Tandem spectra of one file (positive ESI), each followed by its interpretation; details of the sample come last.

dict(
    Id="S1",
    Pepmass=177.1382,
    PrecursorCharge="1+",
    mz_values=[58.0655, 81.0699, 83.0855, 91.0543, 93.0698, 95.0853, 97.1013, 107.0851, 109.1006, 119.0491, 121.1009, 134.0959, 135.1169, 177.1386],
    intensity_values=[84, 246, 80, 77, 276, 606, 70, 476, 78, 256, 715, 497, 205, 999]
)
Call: Ion C11H17N2+, likely [M+H]+ of C11H16N2; structure open. Confidence 0.89. Observed at 343 s.
Structure candidates for C11H16N2 [M+H]+, most likely first: 1-(3-Methylphenyl)piperazine, Cc1cccc(N2CCNCC2)c1: 0.10; 1-(4-methylphenyl)piperazine, Cc1ccc(N2CCNCC2)cc1: 0.06; Ortho-Methylphenylpiperazine, Cc1ccccc1N1CCNCC1: 0.04; not listed: 0.80
Peak assignments: m/z 58.0655 C3H8N+; m/z 81.0699 C6H9+ (C5H8N2 lost); m/z 83.0855 C6H11+ (C5H6N2 lost); m/z 91.0543 C7H7+ (C4H10N2 lost); m/z 93.0698 C7H9+ (C4H8N2 lost); m/z 95.0853 C7H11+ (C4H6N2 lost); m/z 97.1013 C7H13+ (C4H4N2 lost); m/z 107.0851 C8H11+ (C3H6N2 lost); m/z 109.1006 C8H13+ (C3H4N2 lost); m/z 121.1009 C9H13+ (C2H4N2 lost); m/z 134.0959 C9H12N+ (C2H5N lost); m/z 135.1169 C10H15+ (CH2N2 lost); m/z 177.1386 precursor

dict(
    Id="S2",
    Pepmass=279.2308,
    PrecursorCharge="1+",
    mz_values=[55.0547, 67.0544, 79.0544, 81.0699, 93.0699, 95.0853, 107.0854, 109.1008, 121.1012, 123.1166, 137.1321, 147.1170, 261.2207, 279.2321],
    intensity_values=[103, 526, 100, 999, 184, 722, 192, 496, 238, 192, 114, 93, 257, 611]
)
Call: Ion formula C18H31O2+; adduct and structure open. Likely class: Fatty Acyls. Confidence 1.00. Observed at 320 s.
Peak assignments: m/z 55.0547 C4H7+; m/z 67.0544 C5H7+; m/z 79.0544 C6H7+; m/z 81.0699 C6H9+; m/z 93.0699 C7H9+; m/z 95.0853 C7H11+; m/z 107.0854 C8H11+; m/z 109.1008 C8H13+; m/z 121.1012 C9H13+; m/z 123.1166 C9H15+; m/z 137.1321 C10H17+; m/z 147.1170 C11H15+; m/z 261.2207 C18H29O+ (H2O lost); m/z 279.2321 precursor

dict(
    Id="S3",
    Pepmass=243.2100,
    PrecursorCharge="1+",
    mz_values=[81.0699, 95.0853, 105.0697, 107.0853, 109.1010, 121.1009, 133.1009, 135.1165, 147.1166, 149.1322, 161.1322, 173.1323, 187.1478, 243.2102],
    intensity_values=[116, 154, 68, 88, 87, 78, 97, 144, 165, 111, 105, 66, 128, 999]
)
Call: Ion formula C18H27+; adduct and structure open. Confidence 1.00. Observed at 307 s.
Peak assignments: m/z 81.0699 C6H9+; m/z 95.0853 C7H11+; m/z 105.0697 C8H9+; m/z 107.0853 C8H11+; m/z 109.1010 C8H13+; m/z 121.1009 C9H13+; m/z 133.1009 C10H13+; m/z 135.1165 C10H15+; m/z 147.1166 C11H15+ (C7H12 lost); m/z 149.1322 C11H17+ (C7H10 lost); m/z 161.1322 C12H17+ (C6H10 lost); m/z 173.1323 C13H17+ (C5H10 lost); m/z 187.1478 C14H19+ (C4H8 lost); m/z 243.2102 precursor

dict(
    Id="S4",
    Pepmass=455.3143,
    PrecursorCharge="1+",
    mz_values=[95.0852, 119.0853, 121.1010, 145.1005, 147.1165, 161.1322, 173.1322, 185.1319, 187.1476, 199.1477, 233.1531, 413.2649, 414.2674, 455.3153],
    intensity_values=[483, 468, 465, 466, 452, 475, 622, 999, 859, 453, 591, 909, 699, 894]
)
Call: Ion formula C29H43O4+; adduct and structure open. Confidence 0.99. Observed at 315 s.
Peak assignments: m/z 95.0852 C7H11+; m/z 119.0853 C9H11+; m/z 121.1010 C9H13+; m/z 145.1005 C11H13+; m/z 147.1165 C11H15+; m/z 161.1322 C12H17+; m/z 173.1322 C13H17+; m/z 185.1319 C14H17+; m/z 187.1476 C14H19+; m/z 199.1477 C15H19+; m/z 233.1531 C15H21O2+; m/z 455.3153 precursor

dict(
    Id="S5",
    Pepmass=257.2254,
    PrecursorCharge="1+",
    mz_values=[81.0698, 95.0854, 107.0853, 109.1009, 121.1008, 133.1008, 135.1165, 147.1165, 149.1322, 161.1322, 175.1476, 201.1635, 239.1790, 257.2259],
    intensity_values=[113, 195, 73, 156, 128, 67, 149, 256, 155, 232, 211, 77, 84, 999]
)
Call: Ion formula C19H29+; adduct and structure open. Confidence 1.00. Observed at 308 s.
Structure candidates, most likely first: Androstane-3,17-diol, CC12CCC3C(CCC4CC(O)CCC43C)C1CCC2O as [M+H-2H2O]+: 0.14; CC12CCCC1C1CC=C3CC(O)CCC3(C)C1CC2 as [M+H-H2O]+: 0.09; CC12CCCC=C1CCC1C2CCC2(C)C(O)CCC12 as [M+H-H2O]+: 0.09; not listed: 0.68
Peak assignments: m/z 81.0698 C6H9+; m/z 95.0854 C7H11+; m/z 107.0853 C8H11+; m/z 109.1009 C8H13+; m/z 121.1008 C9H13+; m/z 133.1008 C10H13+; m/z 135.1165 C10H15+; m/z 147.1165 C11H15+; m/z 149.1322 C11H17+; m/z 161.1322 C12H17+ (C7H12 lost); m/z 175.1476 C13H19+ (C6H10 lost); m/z 201.1635 C15H21+ (C4H8 lost); m/z 257.2259 precursor

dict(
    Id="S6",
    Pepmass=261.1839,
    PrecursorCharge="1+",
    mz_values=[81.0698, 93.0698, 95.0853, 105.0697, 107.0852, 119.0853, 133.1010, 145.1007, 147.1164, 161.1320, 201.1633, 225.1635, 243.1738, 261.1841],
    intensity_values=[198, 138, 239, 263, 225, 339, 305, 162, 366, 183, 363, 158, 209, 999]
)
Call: Ion formula C17H25O2+; adduct and structure open. Confidence 1.00. Observed at 308 s.
Peak assignments: m/z 81.0698 C6H9+; m/z 93.0698 C7H9+; m/z 95.0853 C7H11+; m/z 105.0697 C8H9+; m/z 107.0852 C8H11+; m/z 119.0853 C9H11+; m/z 133.1010 C10H13+; m/z 145.1007 C11H13+; m/z 147.1164 C11H15+; m/z 161.1320 C12H17+; m/z 201.1633 C15H21+ (C2H4O2 lost); m/z 225.1635 C17H21+ (2 H2O lost); m/z 243.1738 C17H23O+ (H2O lost); m/z 261.1841 precursor

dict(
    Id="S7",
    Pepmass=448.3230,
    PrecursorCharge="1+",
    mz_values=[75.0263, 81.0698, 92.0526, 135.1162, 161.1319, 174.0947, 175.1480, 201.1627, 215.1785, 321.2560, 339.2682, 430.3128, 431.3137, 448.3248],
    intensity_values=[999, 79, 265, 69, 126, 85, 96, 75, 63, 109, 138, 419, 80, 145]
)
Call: Level 3: related to the [M+H-H2O]+ ion of Met-HDCA, CSCCC(NC(=O)CCC(C)C1CCC2C3CC(O)C4CC(O)CCC4(C)C3CCC12C)C(=O)O, with -C2H2O2 (-58.0055 Da). (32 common, 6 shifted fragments) Ion formula C27H46NO2S+. The scaffold is a hypothesis. Observed at 318 s.
Peak assignments: m/z 75.0263 C3H7S+; m/z 81.0698 C6H9+; m/z 92.0526 C3H10NS+; m/z 135.1162 C10H15+; m/z 161.1319 C12H17+; m/z 174.0947 C8H16NOS+; m/z 175.1480 C13H19+; m/z 201.1627 C15H21+; m/z 215.1785 C16H23+; m/z 321.2560 C24H33+; m/z 339.2682 C24H35O+; m/z 430.3128 C27H44NOS+ (H2O lost); m/z 448.3248 precursor

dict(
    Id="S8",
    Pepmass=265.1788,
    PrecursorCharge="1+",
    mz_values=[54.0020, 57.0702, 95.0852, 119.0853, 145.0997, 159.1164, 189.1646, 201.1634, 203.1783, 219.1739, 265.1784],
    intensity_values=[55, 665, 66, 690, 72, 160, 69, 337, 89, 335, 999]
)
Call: Ion formula C16H25O3+; adduct and structure open. Confidence 0.99. Observed at 336 s.
Peak assignments: m/z 57.0702 C4H9+; m/z 95.0852 C7H11+; m/z 119.0853 C9H11+; m/z 159.1164 C12H15+; m/z 201.1634 C15H21+ (CH2O2 + H2O lost); m/z 203.1783 C15H23+ (CH2O3 lost); m/z 219.1739 C15H23O+ (CH2O2 lost); m/z 265.1784 precursor

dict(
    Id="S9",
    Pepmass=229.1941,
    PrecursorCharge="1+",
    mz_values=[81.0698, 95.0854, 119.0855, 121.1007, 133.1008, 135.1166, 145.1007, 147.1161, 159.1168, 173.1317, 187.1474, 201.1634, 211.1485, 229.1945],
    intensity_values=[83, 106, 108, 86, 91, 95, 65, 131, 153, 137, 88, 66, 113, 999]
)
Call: Ion formula C17H25+; adduct and structure open. Confidence 0.99. Observed at 309 s.
Peak assignments: m/z 81.0698 C6H9+; m/z 95.0854 C7H11+; m/z 119.0855 C9H11+; m/z 121.1007 C9H13+; m/z 133.1008 C10H13+ (C7H12 lost); m/z 135.1166 C10H15+ (C7H10 lost); m/z 145.1007 C11H13+ (C6H12 lost); m/z 147.1161 C11H15+ (C6H10 lost); m/z 159.1168 C12H15+ (C5H10 lost); m/z 173.1317 C13H17+ (C4H8 lost); m/z 187.1474 C14H19+ (C3H6 lost); m/z 201.1634 C15H21+ (C2H4 lost); m/z 229.1945 precursor

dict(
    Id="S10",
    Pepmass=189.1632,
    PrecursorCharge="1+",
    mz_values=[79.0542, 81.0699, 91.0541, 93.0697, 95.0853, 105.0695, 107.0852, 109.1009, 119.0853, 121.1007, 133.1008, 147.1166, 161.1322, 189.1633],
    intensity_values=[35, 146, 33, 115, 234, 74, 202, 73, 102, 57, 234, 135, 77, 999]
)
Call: Ion formula C14H21+; adduct and structure open. Confidence 1.00. Observed at 309 s.
Peak assignments: m/z 79.0542 C6H7+; m/z 81.0699 C6H9+; m/z 91.0541 C7H7+ (C7H14 lost); m/z 93.0697 C7H9+ (C7H12 lost); m/z 95.0853 C7H11+ (C7H10 lost); m/z 105.0695 C8H9+ (C6H12 lost); m/z 107.0852 C8H11+ (C6H10 lost); m/z 109.1009 C8H13+ (C6H8 lost); m/z 119.0853 C9H11+ (C5H10 lost); m/z 121.1007 C9H13+ (C5H8 lost); m/z 133.1008 C10H13+ (C4H8 lost); m/z 147.1166 C11H15+ (C3H6 lost); m/z 161.1322 C12H17+ (C2H4 lost); m/z 189.1633 precursor

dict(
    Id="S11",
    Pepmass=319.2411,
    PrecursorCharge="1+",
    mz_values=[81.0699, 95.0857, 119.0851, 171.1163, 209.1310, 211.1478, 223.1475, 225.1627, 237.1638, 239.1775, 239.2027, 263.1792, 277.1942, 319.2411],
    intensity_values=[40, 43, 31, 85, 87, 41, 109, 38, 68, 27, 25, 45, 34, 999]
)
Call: Ion formula C24H31+; adduct and structure open. Confidence 0.90. Observed at 325 s.
Peak assignments: m/z 81.0699 C6H9+; m/z 95.0857 C7H11+; m/z 119.0851 C9H11+; m/z 171.1163 C13H15+; m/z 211.1478 C16H19+; m/z 223.1475 C17H19+ (C7H12 lost); m/z 225.1627 C17H21+ (C7H10 lost); m/z 237.1638 C18H21+ (C6H10 lost); m/z 263.1792 C20H23+ (C4H8 lost); m/z 277.1942 C21H25+ (C3H6 lost); m/z 319.2411 precursor

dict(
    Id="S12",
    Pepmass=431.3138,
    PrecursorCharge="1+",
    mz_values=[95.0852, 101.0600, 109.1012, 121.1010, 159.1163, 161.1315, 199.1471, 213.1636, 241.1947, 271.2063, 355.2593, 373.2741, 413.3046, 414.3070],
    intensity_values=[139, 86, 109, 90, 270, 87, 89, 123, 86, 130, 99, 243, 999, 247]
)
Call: Ion formula C27H43O4+; adduct and structure open. Confidence 1.00. Observed at 314 s.
Peak assignments: m/z 95.0852 C7H11+; m/z 101.0600 C5H9O2+; m/z 109.1012 C8H13+; m/z 121.1010 C9H13+; m/z 159.1163 C12H15+; m/z 161.1315 C12H17+; m/z 199.1471 C15H19+; m/z 213.1636 C16H21+; m/z 241.1947 C18H25+; m/z 271.2063 C19H27O+; m/z 373.2741 C24H37O3+ (C3H6O lost); m/z 413.3046 C27H41O3+ (H2O lost)

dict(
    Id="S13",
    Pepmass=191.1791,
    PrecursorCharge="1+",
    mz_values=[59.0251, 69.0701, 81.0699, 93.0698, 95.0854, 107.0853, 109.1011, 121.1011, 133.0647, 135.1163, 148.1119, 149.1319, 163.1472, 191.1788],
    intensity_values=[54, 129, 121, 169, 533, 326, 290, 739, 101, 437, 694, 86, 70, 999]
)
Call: Ion formula C14H23+; adduct and structure open. Confidence 1.00. Observed at 341 s.
Peak assignments: m/z 69.0701 C5H9+; m/z 81.0699 C6H9+; m/z 93.0698 C7H9+ (C7H14 lost); m/z 95.0854 C7H11+ (C7H12 lost); m/z 107.0853 C8H11+ (C6H12 lost); m/z 109.1011 C8H13+ (C6H10 lost); m/z 121.1011 C9H13+ (C5H10 lost); m/z 135.1163 C10H15+ (C4H8 lost); m/z 149.1319 C11H17+ (C3H6 lost); m/z 163.1472 C12H19+ (C2H4 lost); m/z 191.1788 precursor

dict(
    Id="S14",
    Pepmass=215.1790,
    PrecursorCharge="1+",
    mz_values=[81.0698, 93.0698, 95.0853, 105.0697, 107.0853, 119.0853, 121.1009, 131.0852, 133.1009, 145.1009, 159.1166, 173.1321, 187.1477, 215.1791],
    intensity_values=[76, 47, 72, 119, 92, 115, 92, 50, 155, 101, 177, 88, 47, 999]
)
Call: Ion formula C16H23+; adduct and structure open. Confidence 1.00. Observed at 307 s.
Peak assignments: m/z 81.0698 C6H9+; m/z 93.0698 C7H9+; m/z 95.0853 C7H11+; m/z 105.0697 C8H9+; m/z 107.0853 C8H11+; m/z 119.0853 C9H11+ (C7H12 lost); m/z 121.1009 C9H13+ (C7H10 lost); m/z 131.0852 C10H11+ (C6H12 lost); m/z 133.1009 C10H13+ (C6H10 lost); m/z 145.1009 C11H13+ (C5H10 lost); m/z 159.1166 C12H15+ (C4H8 lost); m/z 173.1321 C13H17+ (C3H6 lost); m/z 187.1477 C14H19+ (C2H4 lost); m/z 215.1791 precursor

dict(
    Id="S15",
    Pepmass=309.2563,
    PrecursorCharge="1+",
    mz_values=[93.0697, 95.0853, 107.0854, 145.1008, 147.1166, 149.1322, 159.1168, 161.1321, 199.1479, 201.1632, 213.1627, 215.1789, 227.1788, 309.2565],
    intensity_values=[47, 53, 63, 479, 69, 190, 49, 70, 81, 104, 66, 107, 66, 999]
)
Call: Ion formula C23H33+; adduct and structure open. Possibly formed in the source. Confidence 0.98. Observed at 326 s.
Peak assignments: m/z 93.0697 C7H9+; m/z 95.0853 C7H11+; m/z 107.0854 C8H11+; m/z 145.1008 C11H13+; m/z 147.1166 C11H15+; m/z 149.1322 C11H17+; m/z 159.1168 C12H15+; m/z 161.1321 C12H17+; m/z 199.1479 C15H19+; m/z 201.1632 C15H21+; m/z 213.1627 C16H21+ (C7H12 lost); m/z 215.1789 C16H23+ (C7H10 lost); m/z 227.1788 C17H23+ (C6H10 lost); m/z 309.2565 precursor

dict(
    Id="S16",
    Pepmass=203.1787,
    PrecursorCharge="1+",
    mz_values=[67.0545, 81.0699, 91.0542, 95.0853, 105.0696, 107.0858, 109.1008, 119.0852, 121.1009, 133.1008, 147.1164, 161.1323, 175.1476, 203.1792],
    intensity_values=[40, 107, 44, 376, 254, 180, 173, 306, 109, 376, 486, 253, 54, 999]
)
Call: Ion formula C15H23+; adduct and structure open. Confidence 1.00. Observed at 326 s.
Peak assignments: m/z 67.0545 C5H7+; m/z 81.0699 C6H9+; m/z 91.0542 C7H7+; m/z 95.0853 C7H11+; m/z 105.0696 C8H9+ (C7H14 lost); m/z 107.0858 C8H11+ (C7H12 lost); m/z 109.1008 C8H13+ (C7H10 lost); m/z 119.0852 C9H11+ (C6H12 lost); m/z 121.1009 C9H13+ (C6H10 lost); m/z 133.1008 C10H13+ (C5H10 lost); m/z 147.1164 C11H15+ (C4H8 lost); m/z 161.1323 C12H17+ (C3H6 lost); m/z 175.1476 C13H19+ (C2H4 lost); m/z 203.1792 precursor

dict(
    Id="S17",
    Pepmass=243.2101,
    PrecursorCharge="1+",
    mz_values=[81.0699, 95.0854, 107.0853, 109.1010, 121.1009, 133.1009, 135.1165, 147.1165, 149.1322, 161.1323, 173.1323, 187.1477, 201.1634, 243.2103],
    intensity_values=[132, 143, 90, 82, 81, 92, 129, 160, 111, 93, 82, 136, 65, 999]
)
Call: Ion formula C18H27+; adduct and structure open. Confidence 1.00. Observed at 344 s.
Peak assignments: m/z 81.0699 C6H9+; m/z 95.0854 C7H11+; m/z 107.0853 C8H11+; m/z 109.1010 C8H13+; m/z 121.1009 C9H13+; m/z 133.1009 C10H13+; m/z 135.1165 C10H15+; m/z 147.1165 C11H15+ (C7H12 lost); m/z 149.1322 C11H17+ (C7H10 lost); m/z 161.1323 C12H17+ (C6H10 lost); m/z 173.1323 C13H17+ (C5H10 lost); m/z 187.1477 C14H19+ (C4H8 lost); m/z 201.1634 C15H21+ (C3H6 lost); m/z 243.2103 precursor

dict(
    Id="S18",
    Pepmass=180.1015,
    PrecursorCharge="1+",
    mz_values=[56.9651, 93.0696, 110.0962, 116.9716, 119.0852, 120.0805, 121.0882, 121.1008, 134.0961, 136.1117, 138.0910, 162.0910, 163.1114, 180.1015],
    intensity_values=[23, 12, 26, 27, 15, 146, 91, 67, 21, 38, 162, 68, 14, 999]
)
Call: Ion formula C10H14NO2+; adduct and structure open. Confidence 0.99. Observed at 308 s.
Peak assignments: m/z 93.0696 C7H9+ (C3H5NO2 lost); m/z 110.0962 C7H12N+ (C3H2O2 lost); m/z 119.0852 C9H11+ (CH3NO2 lost); m/z 120.0805 C8H10N+ (C2H4O2 lost); m/z 121.0882 C8H11N+•; m/z 121.1008 C9H13+ (CHNO2 lost); m/z 134.0961 C9H12N+ (CH2O2 lost); m/z 136.1117 C9H14N+ (CO2 lost); m/z 138.0910 C8H12NO+ (C2H2O lost); m/z 162.0910 C10H12NO+ (H2O lost); m/z 180.1015 precursor

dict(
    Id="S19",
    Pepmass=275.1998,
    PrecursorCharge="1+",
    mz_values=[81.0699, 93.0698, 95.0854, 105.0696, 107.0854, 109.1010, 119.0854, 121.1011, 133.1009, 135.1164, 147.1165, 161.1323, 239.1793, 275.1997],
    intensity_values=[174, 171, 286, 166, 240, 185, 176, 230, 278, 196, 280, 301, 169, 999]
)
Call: Ion formula C18H27O2+; adduct and structure open. Confidence 1.00. Observed at 344 s.
Peak assignments: m/z 81.0699 C6H9+; m/z 93.0698 C7H9+; m/z 95.0854 C7H11+; m/z 105.0696 C8H9+; m/z 107.0854 C8H11+; m/z 109.1010 C8H13+; m/z 119.0854 C9H11+; m/z 121.1011 C9H13+; m/z 133.1009 C10H13+; m/z 135.1164 C10H15+; m/z 147.1165 C11H15+; m/z 161.1323 C12H17+; m/z 239.1793 C18H23+ (2 H2O lost); m/z 275.1997 precursor

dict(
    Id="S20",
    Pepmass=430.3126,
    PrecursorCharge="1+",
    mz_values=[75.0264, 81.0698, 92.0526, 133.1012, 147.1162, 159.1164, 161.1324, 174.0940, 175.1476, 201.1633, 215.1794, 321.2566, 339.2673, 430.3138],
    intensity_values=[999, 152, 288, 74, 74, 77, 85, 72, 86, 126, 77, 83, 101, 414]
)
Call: Best ion formula, uncertain: C27H44NOS+. Confidence 0.81. Observed at 318 s.
Peak assignments: m/z 75.0264 C3H7S+; m/z 81.0698 C6H9+; m/z 92.0526 C3H10NS+; m/z 133.1012 C10H13+; m/z 147.1162 C11H15+; m/z 159.1164 C12H15+; m/z 161.1324 C12H17+; m/z 174.0940 C8H16NOS+; m/z 175.1476 C13H19+; m/z 201.1633 C15H21+; m/z 215.1794 C16H23+; m/z 321.2566 C24H33+; m/z 339.2673 C24H35O+ (C3H9NS lost); m/z 430.3138 precursor

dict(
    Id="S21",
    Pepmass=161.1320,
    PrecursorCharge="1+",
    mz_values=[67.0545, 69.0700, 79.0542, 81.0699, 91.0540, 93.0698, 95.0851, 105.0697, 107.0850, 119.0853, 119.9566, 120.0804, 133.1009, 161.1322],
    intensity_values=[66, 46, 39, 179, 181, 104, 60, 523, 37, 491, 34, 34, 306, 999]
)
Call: Ion formula C12H17+; adduct and structure open. Confidence 0.99. Observed at 310 s.
Peak assignments: m/z 67.0545 C5H7+ (C7H10 lost); m/z 69.0700 C5H9+ (C7H8 lost); m/z 79.0542 C6H7+ (C6H10 lost); m/z 81.0699 C6H9+ (C6H8 lost); m/z 91.0540 C7H7+ (C5H10 lost); m/z 93.0698 C7H9+ (C5H8 lost); m/z 95.0851 C7H11+ (C5H6 lost); m/z 105.0697 C8H9+ (C4H8 lost); m/z 107.0850 C8H11+ (C4H6 lost); m/z 119.0853 C9H11+ (C3H6 lost); m/z 133.1009 C10H13+ (C2H4 lost); m/z 161.1322 precursor

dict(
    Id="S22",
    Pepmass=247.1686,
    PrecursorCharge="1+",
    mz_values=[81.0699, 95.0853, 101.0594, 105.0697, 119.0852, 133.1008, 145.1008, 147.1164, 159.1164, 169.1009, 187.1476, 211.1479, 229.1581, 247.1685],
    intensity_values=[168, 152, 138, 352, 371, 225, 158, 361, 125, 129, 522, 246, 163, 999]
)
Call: Ion formula C16H23O2+; adduct and structure open. Confidence 1.00. Observed at 305 s.
Peak assignments: m/z 81.0699 C6H9+; m/z 95.0853 C7H11+; m/z 101.0594 C5H9O2+; m/z 105.0697 C8H9+; m/z 119.0852 C9H11+; m/z 133.1008 C10H13+; m/z 145.1008 C11H13+; m/z 147.1164 C11H15+; m/z 159.1164 C12H15+ (C4H8O2 lost); m/z 169.1009 C13H13+ (C3H10O2 lost); m/z 187.1476 C14H19+ (C2H4O2 lost); m/z 211.1479 C16H19+ (2 H2O lost); m/z 229.1581 C16H21O+ (H2O lost); m/z 247.1685 precursor

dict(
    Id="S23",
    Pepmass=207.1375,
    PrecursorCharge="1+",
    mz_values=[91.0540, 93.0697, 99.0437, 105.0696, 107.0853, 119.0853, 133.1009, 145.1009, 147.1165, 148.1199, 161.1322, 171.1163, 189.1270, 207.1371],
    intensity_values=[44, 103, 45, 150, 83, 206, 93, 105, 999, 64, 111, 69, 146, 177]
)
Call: Ion formula C13H19O2+; adduct and structure open. Confidence 1.00. Observed at 308 s.
Peak assignments: m/z 91.0540 C7H7+; m/z 93.0697 C7H9+; m/z 99.0437 C5H7O2+; m/z 105.0696 C8H9+; m/z 107.0853 C8H11+; m/z 119.0853 C9H11+ (C4H8O2 lost); m/z 133.1009 C10H13+ (C3H6O2 lost); m/z 145.1009 C11H13+ (C2H6O2 lost); m/z 147.1165 C11H15+ (C2H4O2 lost); m/z 161.1322 C12H17+ (CH2O2 lost); m/z 171.1163 C13H15+ (2 H2O lost); m/z 189.1270 C13H17O+ (H2O lost); m/z 207.1371 precursor

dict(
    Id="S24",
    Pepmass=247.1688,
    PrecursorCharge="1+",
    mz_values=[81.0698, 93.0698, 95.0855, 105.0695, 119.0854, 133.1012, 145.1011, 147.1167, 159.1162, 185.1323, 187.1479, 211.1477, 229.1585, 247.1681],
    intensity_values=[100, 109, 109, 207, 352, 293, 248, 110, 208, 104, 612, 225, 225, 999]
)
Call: Ion formula C16H23O2+; adduct and structure open. Confidence 1.00. Observed at 343 s.
Peak assignments: m/z 81.0698 C6H9+; m/z 93.0698 C7H9+; m/z 95.0855 C7H11+; m/z 105.0695 C8H9+; m/z 119.0854 C9H11+; m/z 133.1012 C10H13+; m/z 145.1011 C11H13+; m/z 147.1167 C11H15+; m/z 159.1162 C12H15+ (C4H8O2 lost); m/z 185.1323 C14H17+ (C2H6O2 lost); m/z 187.1479 C14H19+ (C2H4O2 lost); m/z 211.1477 C16H19+ (2 H2O lost); m/z 229.1585 C16H21O+ (H2O lost); m/z 247.1681 precursor

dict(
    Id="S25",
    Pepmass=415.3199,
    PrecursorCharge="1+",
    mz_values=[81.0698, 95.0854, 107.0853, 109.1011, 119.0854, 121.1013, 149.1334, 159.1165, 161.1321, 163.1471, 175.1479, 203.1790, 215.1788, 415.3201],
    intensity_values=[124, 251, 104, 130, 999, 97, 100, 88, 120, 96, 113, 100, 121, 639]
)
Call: Ion formula C27H43O3+; adduct and structure open. Confidence 1.00. Observed at 341 s.
Peak assignments: m/z 81.0698 C6H9+; m/z 95.0854 C7H11+; m/z 107.0853 C8H11+; m/z 109.1011 C8H13+; m/z 119.0854 C9H11+; m/z 121.1013 C9H13+; m/z 159.1165 C12H15+; m/z 161.1321 C12H17+; m/z 163.1471 C12H19+; m/z 175.1479 C13H19+; m/z 203.1790 C15H23+; m/z 215.1788 C16H23+; m/z 415.3201 precursor

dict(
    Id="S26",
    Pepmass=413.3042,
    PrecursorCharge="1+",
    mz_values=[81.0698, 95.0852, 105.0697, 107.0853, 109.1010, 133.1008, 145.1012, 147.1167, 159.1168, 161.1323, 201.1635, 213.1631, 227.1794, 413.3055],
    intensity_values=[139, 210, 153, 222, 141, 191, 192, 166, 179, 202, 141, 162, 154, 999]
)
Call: Ion formula C27H41O3+; adduct and structure open. Likely class: Steroids and steroid derivatives. Confidence 1.00. Observed at 302 s.
Peak assignments: m/z 81.0698 C6H9+; m/z 95.0852 C7H11+; m/z 105.0697 C8H9+; m/z 107.0853 C8H11+; m/z 109.1010 C8H13+; m/z 133.1008 C10H13+; m/z 145.1012 C11H13+; m/z 147.1167 C11H15+; m/z 159.1168 C12H15+; m/z 161.1323 C12H17+; m/z 201.1635 C15H21+; m/z 213.1631 C16H21+; m/z 227.1794 C17H23+; m/z 413.3055 precursor

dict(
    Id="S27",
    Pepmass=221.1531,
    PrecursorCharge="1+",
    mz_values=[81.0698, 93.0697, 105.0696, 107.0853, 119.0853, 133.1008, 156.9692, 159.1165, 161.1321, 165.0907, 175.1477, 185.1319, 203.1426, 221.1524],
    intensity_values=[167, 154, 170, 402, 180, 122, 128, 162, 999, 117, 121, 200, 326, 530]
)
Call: Ion formula C14H21O2+; adduct and structure open. Confidence 1.00. Observed at 310 s.
Peak assignments: m/z 81.0698 C6H9+; m/z 93.0697 C7H9+; m/z 105.0696 C8H9+; m/z 107.0853 C8H11+; m/z 119.0853 C9H11+; m/z 133.1008 C10H13+ (C4H8O2 lost); m/z 159.1165 C12H15+ (C2H6O2 lost); m/z 161.1321 C12H17+ (C2H4O2 lost); m/z 165.0907 C10H13O2+ (C4H8 lost); m/z 175.1477 C13H19+ (CH2O2 lost); m/z 185.1319 C14H17+ (2 H2O lost); m/z 203.1426 C14H19O+ (H2O lost); m/z 221.1524 precursor

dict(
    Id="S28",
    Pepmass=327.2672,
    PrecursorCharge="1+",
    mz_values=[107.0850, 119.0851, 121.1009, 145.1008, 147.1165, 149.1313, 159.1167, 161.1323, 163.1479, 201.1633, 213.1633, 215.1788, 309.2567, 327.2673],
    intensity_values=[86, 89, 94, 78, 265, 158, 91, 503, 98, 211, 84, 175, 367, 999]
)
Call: Ion formula C23H35O+; adduct and structure open. Confidence 1.00. Observed at 313 s.
Structure candidates for C23H34O [M+H]+, most likely first: C=C1C=CCC23CCC4C(CCC5CC(O)CCC54C)C2CCC13: 0.07; C#CC(C)C1CCC2C3CC=C4CC(O)CCC4(C)C3CCC12C: 0.06; CC1CC(O)CC2CCC3=C4CCC5CCCCC5C4=CCC3C12: 0.03; not listed: 0.84
Peak assignments: m/z 107.0850 C8H11+; m/z 119.0851 C9H11+; m/z 121.1009 C9H13+; m/z 145.1008 C11H13+; m/z 147.1165 C11H15+; m/z 149.1313 C11H17+; m/z 159.1167 C12H15+; m/z 161.1323 C12H17+; m/z 163.1479 C12H19+; m/z 201.1633 C15H21+; m/z 213.1633 C16H21+; m/z 215.1788 C16H23+; m/z 309.2567 C23H33+ (H2O lost); m/z 327.2673 precursor

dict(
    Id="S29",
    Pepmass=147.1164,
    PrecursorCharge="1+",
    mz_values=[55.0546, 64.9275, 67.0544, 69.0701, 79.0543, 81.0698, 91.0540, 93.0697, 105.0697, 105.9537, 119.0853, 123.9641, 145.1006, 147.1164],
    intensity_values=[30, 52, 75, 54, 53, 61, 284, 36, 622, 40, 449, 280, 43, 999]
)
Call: Ion formula C11H15+; adduct and structure open. Confidence 1.00. Observed at 306 s.
Peak assignments: m/z 55.0546 C4H7+ (C7H8 lost); m/z 67.0544 C5H7+ (C6H8 lost); m/z 69.0701 C5H9+ (C6H6 lost); m/z 79.0543 C6H7+ (C5H8 lost); m/z 81.0698 C6H9+ (C5H6 lost); m/z 91.0540 C7H7+ (C4H8 lost); m/z 93.0697 C7H9+ (C4H6 lost); m/z 105.0697 C8H9+ (C3H6 lost); m/z 119.0853 C9H11+ (C2H4 lost); m/z 147.1164 precursor

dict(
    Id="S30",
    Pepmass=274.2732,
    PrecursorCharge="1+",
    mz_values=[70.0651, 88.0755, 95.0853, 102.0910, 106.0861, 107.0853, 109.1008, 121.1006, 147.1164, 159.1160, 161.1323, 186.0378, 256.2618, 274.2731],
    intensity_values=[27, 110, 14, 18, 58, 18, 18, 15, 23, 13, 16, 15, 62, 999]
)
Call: Ion formula C16H36NO2+; adduct and structure open. Likely class: Fatty Acyls. Confidence 1.00. Observed at 313 s.
Peak assignments: m/z 95.0853 C7H11+; m/z 107.0853 C8H11+; m/z 109.1008 C8H13+; m/z 121.1006 C9H13+; m/z 256.2618 C16H34NO+ (H2O lost); m/z 274.2731 precursor

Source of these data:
Organism: Rattus
MS platform: Q Exactive
Preparation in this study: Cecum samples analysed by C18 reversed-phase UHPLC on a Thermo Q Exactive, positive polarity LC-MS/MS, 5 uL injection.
Material: cecum
Method: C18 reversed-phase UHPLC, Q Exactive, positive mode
Project: SEED - Rat Cecum
